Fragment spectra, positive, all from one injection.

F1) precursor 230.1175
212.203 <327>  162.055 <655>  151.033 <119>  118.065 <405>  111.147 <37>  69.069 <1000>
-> Ion C14H16NO2+, likely [M+H]+ of C14H15NO2; structure open. Likely class: Indoles and derivatives. Eluted at 511 s.
Structure candidates for C14H15NO2 [M+H]+, most likely first: 1-(3-methylbut-2-enyl)indole-3-carboxylic acid, CC(C)=CCn1cc(C(=O)O)c2ccccc21: 0.48; none of these: 0.52
Fragment ions: 69.069: C5H9+; 118.065: C8H8N+; 162.055: C9H8NO2+ (loss of C5H8)

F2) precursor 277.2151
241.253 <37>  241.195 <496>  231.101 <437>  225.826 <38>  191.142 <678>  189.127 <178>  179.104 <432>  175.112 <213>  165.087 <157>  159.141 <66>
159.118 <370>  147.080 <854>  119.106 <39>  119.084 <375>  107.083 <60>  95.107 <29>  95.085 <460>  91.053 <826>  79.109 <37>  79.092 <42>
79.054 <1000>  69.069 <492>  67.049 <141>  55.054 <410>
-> Composition C18H29O2+; not identified further. Eluted at 537 s.
Structure candidates for C18H28O2 [M+H]+, most likely first: 19 norandrosterone, CC12CCC3C4CCC(O)CC4CCC3C1CCC2=O: 0.07; Plakolide A, C=C1CC(C)(C=CC=CCCCCCCCC)OC1=O: 0.06; none of these: 0.87
Fragment ions: 55.054: C4H7+; 69.069: C5H9+; 79.054: C6H7+; 91.053: C7H7+; 95.085: C7H11+; 147.080: C10H11O+; 175.112: C12H15O+; 189.127: C13H17O+ (loss of C5H12O); 191.142: C13H19O+ (loss of C5H10O); 241.195: C18H25+ (loss of 2 H2O)

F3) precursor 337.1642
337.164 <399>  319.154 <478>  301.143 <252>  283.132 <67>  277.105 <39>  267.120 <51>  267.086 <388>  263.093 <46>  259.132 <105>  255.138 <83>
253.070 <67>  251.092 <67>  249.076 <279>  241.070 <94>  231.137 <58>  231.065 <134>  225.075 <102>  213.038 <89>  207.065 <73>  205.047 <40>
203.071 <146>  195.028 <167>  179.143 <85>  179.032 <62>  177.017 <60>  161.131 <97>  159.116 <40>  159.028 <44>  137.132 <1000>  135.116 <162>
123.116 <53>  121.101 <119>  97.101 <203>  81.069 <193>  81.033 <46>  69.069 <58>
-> Ion C18H25O6+, likely [M+H]+ of C18H24O6; structure open. Eluted at 563 s.
Fragment ions: 69.069: C5H9+; 81.033: C5H5O+; 81.069: C6H9+; 97.101: C7H13+; 121.101: C9H13+; 123.116: C9H15+; 135.116: C10H15+; 137.132: C10H17+; 159.028: C6H7O5+; 159.116: C12H15+; 161.131: C12H17+; 177.017: C9H5O4+; 179.143: C12H19O+; 195.028: C9H7O5+; 207.065: C11H11O4+; 213.038: C9H9O6+; 225.075: C11H13O5+; 231.137: C15H19O2+; 241.070: C11H13O6+ (loss of C7H12); 253.070: C12H13O6+ (loss of C6H12); 259.132: C16H19O3+ (loss of C2H6O3); 267.086: C13H15O6+ (loss of C5H10); 283.132: C18H19O3+ (loss of 3 H2O); 301.143: C18H21O4+ (loss of 2 H2O); 319.154: C18H23O5+ (loss of H2O); 337.164: C18H25O6+ precursor

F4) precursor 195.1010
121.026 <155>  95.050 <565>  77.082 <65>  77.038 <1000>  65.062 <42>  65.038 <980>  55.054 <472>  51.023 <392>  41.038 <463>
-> Ion C11H15O3+, likely [M+H]+ of C11H14O3; structure open. Likely class: Benzene and substituted derivatives. Eluted at 584 s.
Structure candidates for C11H14O3 [M+H]+, most likely first: Butyl paraben, CCCCOC(=O)c1ccc(O)cc1: 0.35; Ethyl 4-ethoxybenzoate, CCOC(=O)c1ccc(OCC)cc1: 0.18; 4-Butoxybenzoic acid, CCCCOc1ccc(C(=O)O)cc1: 0.09; none of these: 0.38
Fragment ions: 41.038: C3H5+; 51.023: C4H3+; 55.054: C4H7+; 65.038: C5H5+; 77.038: C6H5+

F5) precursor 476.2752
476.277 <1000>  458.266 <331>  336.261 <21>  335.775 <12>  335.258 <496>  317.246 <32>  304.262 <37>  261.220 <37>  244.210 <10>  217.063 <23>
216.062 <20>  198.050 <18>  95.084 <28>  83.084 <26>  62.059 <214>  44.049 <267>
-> LPE 18:3, C23H42NO7P, [M+H]+; lysophosphatidylethanolamine by its class-specific fragments. Eluted at 590 s.
Fragment ions: 44.049: C2H6N+; 62.059: C2H8NO+; 95.084: C7H11+; 217.063: C9H14O4P+; 261.220: C18H29O+; 304.262: C20H34NO+; 317.246: C21H33O2+; 335.258: C21H35O3+; 458.266: C23H41NO6P+ (loss of H2O); 476.277: C23H43NO7P+ precursor

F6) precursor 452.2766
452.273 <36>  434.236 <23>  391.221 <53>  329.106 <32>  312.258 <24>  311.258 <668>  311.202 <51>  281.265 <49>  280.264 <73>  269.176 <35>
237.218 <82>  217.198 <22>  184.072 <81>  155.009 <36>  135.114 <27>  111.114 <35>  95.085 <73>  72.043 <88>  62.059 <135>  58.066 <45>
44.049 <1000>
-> Composition C21H43NO7P+; not identified further. Likely class: Glycerophospholipids. Eluted at 598 s.
Fragment ions: 44.049: C2H6N+; 58.066: C3H8N+; 95.085: C7H11+; 184.072: C5H15NO4P+; 280.264: C18H34NO+; 311.258: C19H35O3+; 452.273: C21H43NO7P+ precursor

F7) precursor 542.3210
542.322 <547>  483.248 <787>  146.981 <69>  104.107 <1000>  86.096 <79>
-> Ion C26H50NNaO7P+, likely [M+Na]+ of C26H50NO7P; structure open. Likely class: Glycerophospholipids. Eluted at 628 s.
Fragment ions: 86.096: C5H12N+; 104.107: C5H14NO+; 146.981: C2H5NaO4P+; 483.248: C23H41NaO7P+ (loss of C3H9N); 542.322: C26H50NNaO7P+ precursor

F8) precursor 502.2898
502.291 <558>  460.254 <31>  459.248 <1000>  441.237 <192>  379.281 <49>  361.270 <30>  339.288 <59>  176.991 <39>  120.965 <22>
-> LPE 18:1, C23H46NO7P, [M+Na]+ (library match). Eluted at 657 s.
Fragment ions: 176.991: C3H7NaO5P+; 339.288: C21H39O3+; 361.270: C21H38NaO3+; 379.281: C21H40NaO4+; 441.237: C21H39NaO6P+ (loss of C2H7NO); 459.248: C21H41NaO7P+ (loss of C2H5N); 502.291: C23H46NNaO7P+ precursor

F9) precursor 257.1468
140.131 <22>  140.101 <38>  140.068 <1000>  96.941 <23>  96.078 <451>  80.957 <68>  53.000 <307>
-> Composition C10H22N2NaO4+; not identified further. Likely class: Organic carbonic acids and derivatives. Eluted at 659 s.
Fragment ions: 53.000: CH2NaO+; 96.078: C4H11NNa+; 140.068: C5H11NNaO2+

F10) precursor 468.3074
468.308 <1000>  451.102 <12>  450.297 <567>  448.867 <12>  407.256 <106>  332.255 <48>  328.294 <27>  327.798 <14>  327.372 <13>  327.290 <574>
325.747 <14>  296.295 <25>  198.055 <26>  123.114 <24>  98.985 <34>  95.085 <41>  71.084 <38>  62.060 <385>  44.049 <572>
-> Fragments are those of a lysophosphatidylethanolamine. Mass fits LPE 17:0, C22H46NO7P, as [M+H]+. Eluted at 663 s.
Fragment ions: 44.049: C2H6N+; 62.060: C2H8NO+; 95.085: C7H11+; 98.985: H4O4P+; 296.295: C19H38NO+; 407.256: C20H40O6P+ (loss of C2H7NO); 450.297: C22H45NO6P+ (loss of H2O); 468.308: C22H47NO7P+ precursor

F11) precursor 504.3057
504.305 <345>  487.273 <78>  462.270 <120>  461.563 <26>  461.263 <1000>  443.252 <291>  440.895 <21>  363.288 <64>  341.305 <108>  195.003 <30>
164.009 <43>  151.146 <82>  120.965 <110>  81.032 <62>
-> C23H48NO7P, [M+Na]+: LPE 18:0 or an isomer (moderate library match). Compound class: lysophosphatidylethanolamine. Eluted at 690 s.
Fragment ions: 164.009: C2H8NNaO4P+; 195.003: C3H9NaO6P+; 341.305: C21H41O3+; 443.252: C21H41NaO6P+ (loss of C2H7NO); 461.263: C21H43NaO7P+ (loss of C2H5N); 504.305: C23H48NNaO7P+ precursor

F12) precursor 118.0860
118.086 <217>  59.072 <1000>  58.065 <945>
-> Composition C5H12NO2+; not identified further. Likely class: Carboxylic acids and derivatives. Eluted at 704 s.
Fragment ions: 58.065: C3H8N+ (loss of C2H4O2); 118.086: C5H12NO2+ precursor

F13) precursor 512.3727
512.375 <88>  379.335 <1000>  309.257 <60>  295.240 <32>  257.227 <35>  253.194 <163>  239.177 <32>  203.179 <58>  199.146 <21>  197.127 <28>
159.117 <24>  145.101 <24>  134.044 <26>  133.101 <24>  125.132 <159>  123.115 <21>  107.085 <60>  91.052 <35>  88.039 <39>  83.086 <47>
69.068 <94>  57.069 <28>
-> Composition C32H50NO4+; not identified further. Eluted at 718 s.
Fragment ions: 83.086: C6H11+; 107.085: C8H11+; 125.132: C9H17+; 203.179: C15H23+; 253.194: C19H25+; 309.257: C23H33+; 379.335: C28H43+; 512.375: C32H50NO4+ precursor

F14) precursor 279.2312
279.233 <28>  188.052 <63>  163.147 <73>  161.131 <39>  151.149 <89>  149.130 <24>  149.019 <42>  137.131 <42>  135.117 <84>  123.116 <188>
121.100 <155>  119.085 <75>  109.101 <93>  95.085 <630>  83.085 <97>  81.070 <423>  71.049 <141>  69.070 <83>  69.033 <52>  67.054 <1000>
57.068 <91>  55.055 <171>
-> Composition C18H31O2+; not identified further. Likely class: Fatty Acyls. Eluted at 745 s.
Fragment ions: 55.055: C4H7+; 67.054: C5H7+; 69.033: C4H5O+; 69.070: C5H9+; 71.049: C4H7O+; 81.070: C6H9+; 83.085: C6H11+; 95.085: C7H11+; 109.101: C8H13+; 119.085: C9H11+; 121.100: C9H13+; 123.116: C9H15+; 135.117: C10H15+; 163.147: C12H19+; 279.233: C18H31O2+ precursor

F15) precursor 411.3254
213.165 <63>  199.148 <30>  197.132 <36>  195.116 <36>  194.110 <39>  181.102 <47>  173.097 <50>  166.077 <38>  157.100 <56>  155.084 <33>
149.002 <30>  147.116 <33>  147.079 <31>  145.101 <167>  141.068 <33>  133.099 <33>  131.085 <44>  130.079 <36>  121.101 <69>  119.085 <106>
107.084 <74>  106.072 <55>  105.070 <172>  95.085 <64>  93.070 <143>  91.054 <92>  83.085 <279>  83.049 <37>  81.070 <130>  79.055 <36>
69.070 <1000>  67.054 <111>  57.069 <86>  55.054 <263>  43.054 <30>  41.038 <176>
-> Composition C28H43O2+; not identified further. Likely class: Steroids and steroid derivatives. Eluted at 770 s.
Structure candidates for C28H42O2 [M+H]+, most likely first: CC(C)C(C)C=CC(C)C1CCC2C3=CC(=O)C4(O)CC=CCC4(C)C3CCC21C: 0.11; cyathisterone, CC(C)C(C)C=CC(C)C1CCC2C3=CC(=O)C4CC(=O)CCC4(C)C3CCC21C: 0.07; none of these: 0.82
Fragment ions: 41.038: C3H5+; 55.054: C4H7+; 57.069: C4H9+; 67.054: C5H7+; 69.070: C5H9+; 81.070: C6H9+; 83.085: C6H11+; 91.054: C7H7+; 93.070: C7H9+; 95.085: C7H11+; 105.070: C8H9+; 119.085: C9H11+; 121.101: C9H13+; 131.085: C10H11+; 145.101: C11H13+; 157.100: C12H13+; 173.097: C12H13O+

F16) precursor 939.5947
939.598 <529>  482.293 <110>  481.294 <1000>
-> Ion C56H84NaO10+, likely [2M+Na]+ of C28H42O5; structure open. Likely class: Prenol lipids. This ion alone may not settle the call. Eluted at 786 s.
Fragment ions: 481.294: C30H41O5+; 939.598: C56H84NaO10+ precursor

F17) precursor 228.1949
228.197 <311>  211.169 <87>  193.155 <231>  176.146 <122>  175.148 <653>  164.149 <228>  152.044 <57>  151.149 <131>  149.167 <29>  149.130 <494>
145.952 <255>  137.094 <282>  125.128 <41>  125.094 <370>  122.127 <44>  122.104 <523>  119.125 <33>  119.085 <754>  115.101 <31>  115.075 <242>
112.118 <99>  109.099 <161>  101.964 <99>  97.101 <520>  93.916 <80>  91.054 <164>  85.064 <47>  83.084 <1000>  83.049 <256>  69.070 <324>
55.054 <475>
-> Composition C13H26NO2+; not identified further. Eluted at 801 s.
Fragment ions: 55.054: C4H7+; 69.070: C5H9+; 83.049: C5H7O+; 83.084: C6H11+; 85.064: C5H9O+; 91.054: C7H7+; 97.101: C7H13+; 115.075: C6H11O2+; 119.085: C9H11+; 151.149: C11H19+ (loss of C2H7NO2); 175.148: C13H19+ (loss of 2 H2O + NH3); 211.169: C13H23O2+ (loss of NH3); 228.197: C13H26NO2+ precursor

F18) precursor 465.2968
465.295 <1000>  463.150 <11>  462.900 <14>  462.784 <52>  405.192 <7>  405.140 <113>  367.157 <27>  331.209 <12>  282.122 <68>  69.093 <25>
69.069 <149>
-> Composition C28H42NaO4+; not identified further. This ion alone may not settle the call. Eluted at 815 s.
Fragment ions: 69.069: C5H9+; 282.122: C16H19NaO3+•; 465.295: C28H42NaO4+ precursor

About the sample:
Species: Aspergillus section Flavi
Acquired on: Agilent Quadrupole Time-of-Flight LC/MS
Preparation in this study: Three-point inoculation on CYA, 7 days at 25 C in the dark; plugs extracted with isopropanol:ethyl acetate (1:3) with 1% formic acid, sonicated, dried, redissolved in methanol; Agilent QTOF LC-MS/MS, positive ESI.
Material: agar culture plugs
Medium: Czapek yeast agar (CYA)
Extract: isopropanol:ethyl acetate (1:3) with 1% formic acid
Time: 7 days
Title: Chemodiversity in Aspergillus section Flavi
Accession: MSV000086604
